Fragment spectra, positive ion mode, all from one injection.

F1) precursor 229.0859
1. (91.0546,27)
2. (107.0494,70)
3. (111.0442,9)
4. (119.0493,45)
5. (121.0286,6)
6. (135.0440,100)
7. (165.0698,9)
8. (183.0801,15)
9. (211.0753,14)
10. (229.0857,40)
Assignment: [M+H]+ of Resveratrol (C14H12O3); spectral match. Oc1ccc(C=Cc2cc(O)cc(O)c2)cc1. Belongs to Phenylpropanoids and polyketides > Stilbenes. RT 115 s.
Peak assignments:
  229.0857 C14H13O3+ (precursor)
  211.0753 C14H11O2+ (loss of H2O)
  183.0801 C13H11O+ (loss of CH2O2)
  165.0698 C13H9+ (loss of CH2O2 + H2O)
  135.0440 C8H7O2+ (*C=Cc1cc(O)cc(O)c1)
  121.0286 C7H5O2+ (loss of C7H8O)
  119.0493 C8H7O+ (*C=Cc1ccc(O)cc1)
  111.0442 C6H7O2+ (*c1cc(O)cc(O)c1)
  107.0494 C7H7O+ (loss of C7H6O2)
  91.0546 C7H7+ benzyl/tropylium

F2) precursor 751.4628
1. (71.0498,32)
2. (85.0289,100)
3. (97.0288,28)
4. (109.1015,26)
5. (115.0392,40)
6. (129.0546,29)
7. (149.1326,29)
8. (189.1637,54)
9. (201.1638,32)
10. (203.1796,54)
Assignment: Formula C41H66O12, ion [M+H]+. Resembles alpha-Hederin (CC1OC(OC2C(OC3CCC4(C)C(CCC5(C)C4CC=C4C6CC(C)(C)CCC6(C(=O)O)CCC45C)C3(C)CO)OCC(O)C2O)C(O)C(O)C1O) but not peak for peak; possibly an isomer. RT 271 s.
Peak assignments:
  203.1796 C15H23+
  201.1638 C15H21+
  189.1637 C14H21+
  149.1326 C11H17+
  129.0546 C6H9O3+
  115.0392 C5H7O3+
  109.1015 C8H13+
  97.0288 C5H5O2+
  85.0289 C4H5O2+
  71.0498 C4H7O+

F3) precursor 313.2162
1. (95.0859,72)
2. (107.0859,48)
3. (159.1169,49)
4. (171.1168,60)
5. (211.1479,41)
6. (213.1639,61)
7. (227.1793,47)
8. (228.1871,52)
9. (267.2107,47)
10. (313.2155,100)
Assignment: [M+H]+ of C21H28O2; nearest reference C(C)(C=CC1=C(C)CCCC1(C)C)=CC=C1COC(=O)C=C1C, or a close isomer. RT 328 s.
Peak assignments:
  313.2155 C21H29O2+ (precursor)
  267.2107 C20H27+ (loss of CH2O2)
  211.1479 C16H19+ (loss of C5H10O2)
  171.1168 C13H15+ (loss of C8H14O2)
  159.1169 C12H15+ (loss of C9H14O2)
  107.0859 C8H11+
  95.0859 C7H11+

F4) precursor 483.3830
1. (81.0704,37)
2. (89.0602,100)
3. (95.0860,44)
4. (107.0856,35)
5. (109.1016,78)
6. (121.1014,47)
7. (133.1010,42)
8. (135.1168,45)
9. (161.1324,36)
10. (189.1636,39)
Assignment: C32H51O3+ fits the precursor and fragments; [M+H]+ of C32H50O3. Structure not assigned. RT 450 s.
Peak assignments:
  189.1636 C14H21+
  161.1324 C12H17+
  135.1168 C10H15+
  133.1010 C10H13+
  121.1014 C9H13+
  109.1016 C8H13+
  107.0856 C8H11+
  95.0860 C7H11+
  81.0704 C6H9+

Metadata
Organism: Euphorbiaceae
Instrument: Q-Exactive Plus
Preparation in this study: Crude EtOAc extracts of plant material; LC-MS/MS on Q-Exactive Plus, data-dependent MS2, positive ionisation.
Run details: method: Q-Exactive Plus, ddMS2, positive mode; extract: ethyl acetate; setting: New Caledonia; material: plant crude extract
Title: New Caledonian Euphorbiaceae part2
